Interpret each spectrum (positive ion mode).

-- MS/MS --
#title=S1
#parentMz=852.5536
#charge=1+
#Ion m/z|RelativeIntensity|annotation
184.074|999|C5H15NO4P+
852.554|288|C50H79NO8P+ (precursor)
185.077|124|
614.432|124|
326.185|56|
760.087|54|
144.051|52|
298.117|50|
408.294|50|
791.602|48|
434.304|46|
849.601|45|
125.001|42|C2H6O4P+
281.192|33|
850.542|33|
Annotation: [M+H]+ of PC 42:11, C50H78NO8P (rule-based lipid annotation). Retention 11.1 min.

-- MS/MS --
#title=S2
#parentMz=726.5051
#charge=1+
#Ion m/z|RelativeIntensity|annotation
184.074|999|C5H15NO4P+
726.507|591|C40H73NO8P+ (precursor)
723.573|177|
337.111|170|
185.079|163|
519.358|150|C31H52O4P+
651.495|139|
279.091|123|
235.091|116|
724.567|110|
597.384|99|
548.500|97|
276.266|96|
617.389|96|
409.217|92|C22H34O5P+
724.488|89|
686.427|85|
712.592|85|
Annotation: [M+H]+ of PC 32:4, C40H72NO8P (rule-based lipid annotation). Retention 11.1 min.

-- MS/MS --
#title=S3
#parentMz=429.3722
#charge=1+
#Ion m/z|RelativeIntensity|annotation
429.374|999|C29H49O2+ (precursor)
165.092|708|C10H13O2+
191.106|242|C12H15O2+
427.350|162|
219.140|158|
149.097|139|C10H13O+
177.092|114|C11H13O2+
205.123|98|C13H17O2+
183.113|90|
427.248|90|
150.098|86|
163.116|83|
206.130|80|
247.170|78|C16H23O2+
135.081|74|C9H11O+
233.113|69|
275.281|66|
331.903|66|
Annotation: Composition C29H49O2+; not identified further. Estimated probability 0.98. Retention 11.6 min.

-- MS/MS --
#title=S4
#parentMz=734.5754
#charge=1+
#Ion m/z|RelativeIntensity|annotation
572.526|999|C34H70NO5+
573.526|378|
282.280|305|C18H36NO+
554.515|253|C34H68NO4+
300.291|170|C18H38NO2+
536.504|149|C34H66NO3+
283.283|142|
264.268|136|C18H34N+
184.072|123|
555.517|111|
265.257|85|
574.533|62|
318.299|45|C18H40NO3+
272.255|43|
268.264|40|
337.111|36|
556.516|36|
246.963|36|
Annotation: Ion C40H80NO10+, likely [M+H]+ of C40H79NO10; structure open. Estimated probability 0.97. Retention 10.8 min.

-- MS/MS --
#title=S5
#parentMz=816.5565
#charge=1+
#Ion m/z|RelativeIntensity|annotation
816.559|999|C47H79NO8P+ (precursor)
259.099|503|
323.111|420|
813.565|376|
305.101|361|
759.503|318|C44H72O8P+ (C3H7N lost)
814.546|307|
287.092|291|C16H15O5+
184.072|260|
391.205|207|
362.152|190|
277.110|172|
704.441|169|
305.142|162|
760.501|162|
324.113|160|
317.172|153|C12H30O7P+
435.235|147|
Annotation: Precursor ion composition C47H79NO8P+; no structure assigned. Retention 11.3 min.

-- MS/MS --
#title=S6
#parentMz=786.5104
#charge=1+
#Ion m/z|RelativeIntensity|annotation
786.512|999|C45H73NO8P+ (precursor)
318.171|237|C18H24NO4+
346.164|170|
184.074|168|C5H15NO4P+
300.163|161|C18H22NO3+
726.492|116|
727.498|112|
347.171|72|
674.382|62|C37H57NO8P+
282.150|62|C18H20NO2+
319.167|62|C15H28O5P+
614.367|61|
666.469|58|
328.157|55|C19H22NO4+
301.165|52|
554.342|52|C33H49NO4P+
615.375|51|
782.578|51|
Annotation: Formula only (level 4): ion C45H73NO8P+; adduct uncertain. Retention 11.0 min.

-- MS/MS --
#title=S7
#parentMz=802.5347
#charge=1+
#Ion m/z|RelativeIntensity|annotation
184.075|999|
802.538|325|C46H77NO8P+ (precursor)
104.109|109|
217.107|106|C10H17O5+
800.519|102|
142.939|98|
636.456|80|
185.081|76|C9H13O4+
78.973|66|
800.602|55|
740.554|53|
125.001|43|C2H6O4P+
799.530|43|
799.654|42|
505.349|41|
628.415|40|C37H59NO5P+
617.560|39|
Annotation: Level 3: PC 38:8 | C46H76NO8P | [M+H]+. Retention 11.0 min.

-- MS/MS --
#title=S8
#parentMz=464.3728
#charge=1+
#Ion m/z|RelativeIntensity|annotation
222.112|999|C12H16NO3+
194.118|276|C11H16NO2+
363.278|231|
240.123|228|C12H18NO4+
176.106|185|C11H14NO+
223.115|156|
167.106|132|C10H15O2+
148.111|127|
121.102|120|C9H13+
432.296|117|
149.100|110|
204.102|110|C12H14NO2+
148.076|109|C9H10NO+
150.091|101|C9H12NO+
434.280|80|
364.280|80|
121.066|70|C8H9O+
133.089|69|
Annotation: Composition C28H50NO4+; not identified further. Estimated probability 0.93. Retention 10.6 min.

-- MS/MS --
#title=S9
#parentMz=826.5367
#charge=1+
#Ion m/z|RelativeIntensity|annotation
184.074|999|C5H15NO4P+
826.538|384|C48H77NO8P+ (precursor)
185.075|65|
810.560|58|
124.998|40|
822.586|32|
186.076|28|
771.530|27|
284.094|23|
811.581|23|
150.093|23|
307.949|23|
659.959|22|
95.086|22|
127.003|22|
135.084|22|
823.591|21|
822.669|20|
Annotation: [M+H]+ of PC 40:10, C48H76NO8P (rule-based lipid annotation). Retention 10.6 min.

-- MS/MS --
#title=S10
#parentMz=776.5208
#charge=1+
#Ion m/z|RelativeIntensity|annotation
184.074|999|C5H15NO4P+
776.520|404|C44H75NO8P+ (precursor)
185.074|142|
486.355|125|
774.589|75|
117.089|68|
774.527|63|
383.279|62|C22H39O5+
388.237|62|
772.603|61|
186.074|60|
487.355|55|C27H52O5P+
391.287|53|
773.620|53|
773.549|51|
365.191|48|
672.494|48|
551.372|47|
Annotation: [M+H]+ of PC 36:7, C44H74NO8P (rule-based lipid annotation). Retention 10.6 min.

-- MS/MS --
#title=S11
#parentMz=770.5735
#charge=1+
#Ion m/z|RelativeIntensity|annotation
770.574|999|C43H81NO8P+ (precursor)
184.074|161|C5H15NO4P+
766.425|65|
194.996|51|
590.495|50|
338.146|43|
694.487|40|
767.435|40|
767.483|38|
518.277|37|
377.273|35|
337.104|32|
182.190|28|C12H24N+
445.376|26|
500.276|26|C25H43NO7P+
768.587|26|
Annotation: The ion is best explained as C43H81NO8P+. Retention 11.1 min.

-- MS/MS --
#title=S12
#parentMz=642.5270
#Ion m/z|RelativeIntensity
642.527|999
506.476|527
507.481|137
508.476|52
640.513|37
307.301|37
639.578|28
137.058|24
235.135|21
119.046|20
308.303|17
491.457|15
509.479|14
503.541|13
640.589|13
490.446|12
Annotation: No annotation. Retention 10.6 min.

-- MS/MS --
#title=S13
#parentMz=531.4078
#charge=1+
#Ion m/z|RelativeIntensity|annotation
531.408|999|C30H59O5S+ (precursor)
105.001|383|C3H5O2S+
345.209|379|C18H33O4S+
291.199|325|C15H31O3S+
273.189|210|C15H29O2S+
346.215|102|
169.196|87|C12H25+
274.191|77|
123.011|55|C3H7O3S+
241.220|55|
529.553|50|
347.212|45|
111.119|40|
293.196|39|
167.181|36|
106.002|35|
292.204|30|
125.142|28|
Annotation: [M+H]+ of C30H58O5S; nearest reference C(CCCCOC(=O)CCSCCC(=O)OCCCCCCCCCCCC)CC(O)CCCCC, or a close isomer. Branching and double-bond position are not determined by this spectrum. Retention 11.5 min.

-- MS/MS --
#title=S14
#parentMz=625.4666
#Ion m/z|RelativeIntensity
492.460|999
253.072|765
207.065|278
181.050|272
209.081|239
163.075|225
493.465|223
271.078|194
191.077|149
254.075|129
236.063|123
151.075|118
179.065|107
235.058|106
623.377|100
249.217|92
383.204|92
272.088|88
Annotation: Unassigned. Retention 11.1 min.

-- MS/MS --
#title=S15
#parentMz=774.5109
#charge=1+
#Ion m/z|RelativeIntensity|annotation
774.514|999|C44H73NO8P+ (precursor)
184.075|333|
714.486|179|C42H69NO6P+ (C2H4O2 lost)
334.167|170|C18H24NO5+
772.501|170|
352.180|126|
715.493|121|
316.156|117|C18H22NO4+
288.157|107|C10H27NO6P+
277.110|93|
712.481|80|
260.166|71|C16H22NO2+
270.150|64|C17H20NO2+
306.173|57|C17H24NO4+
654.486|56|C37H69NO6P+
242.153|53|
231.096|52|
490.250|51|
Annotation: Fragments are those of a phosphatidylcholine. Mass fits PC 36:8, C44H72NO8P, as [M+H]+. Retention 10.8 min.

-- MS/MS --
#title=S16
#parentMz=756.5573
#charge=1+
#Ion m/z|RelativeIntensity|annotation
756.559|999|C42H79NO8P+ (precursor)
184.074|88|C5H15NO4P+
337.099|69|
753.436|38|
334.163|35|
388.219|35|
502.333|34|C26H49NO6P+
752.429|30|
530.341|28|
365.129|28|
594.506|27|C36H69NO3P+
754.558|26|
338.107|25|
507.482|25|
229.161|24|C16H21O+
598.515|24|
640.445|24|C39H63NO4P+
169.101|22|C13H13+
Annotation: Lipid: PC 34:3 (C42H78NO8P, [M+H]+). Only the total of carbons and double bonds is known. Retention 10.9 min.

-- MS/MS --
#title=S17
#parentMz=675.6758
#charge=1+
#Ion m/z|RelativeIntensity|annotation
338.343|999|C22H44NO+
339.345|219|
321.317|78|C22H41O+
340.348|61|
303.306|35|
135.117|31|
111.116|28|
322.317|27|
163.150|23|
177.162|23|
111.083|21|
617.408|20|
Annotation: Composition C44H87N2O2+; not identified further. Estimated probability 0.99. Retention 10.6 min.

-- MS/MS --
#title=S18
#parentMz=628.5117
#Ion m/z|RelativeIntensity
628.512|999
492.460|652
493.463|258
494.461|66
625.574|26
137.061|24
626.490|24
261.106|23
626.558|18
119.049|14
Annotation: No confident match or formula. Retention 10.5 min.

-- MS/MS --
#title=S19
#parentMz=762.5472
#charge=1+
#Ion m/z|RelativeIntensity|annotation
762.549|999|C44H77NO7P+ (precursor)
184.074|115|C5H15NO4P+
334.273|38|C21H36NO2+
760.607|34|
760.536|32|
317.221|27|
759.543|22|
363.176|21|C27H23O+
508.318|20|C28H47NO5P+
364.173|19|
582.481|19|
320.253|18|
335.273|18|
426.866|17|
395.861|17|
111.135|16|
103.040|16|C4H7O3+
203.065|16|
Annotation: Lipid: PC O-36:7 (C44H76NO7P, [M+H]+). Sum composition; the individual chains are not resolved. Retention 11.0 min.

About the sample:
Sample origin: Tunicata
Instrument: Bruker Maxis qTOF
Preparation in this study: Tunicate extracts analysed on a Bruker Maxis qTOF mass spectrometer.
Setting: South Africa marine collection
Method: Bruker Maxis qTOF
Material: tunicate extract
Study: South African Tunicate Collection
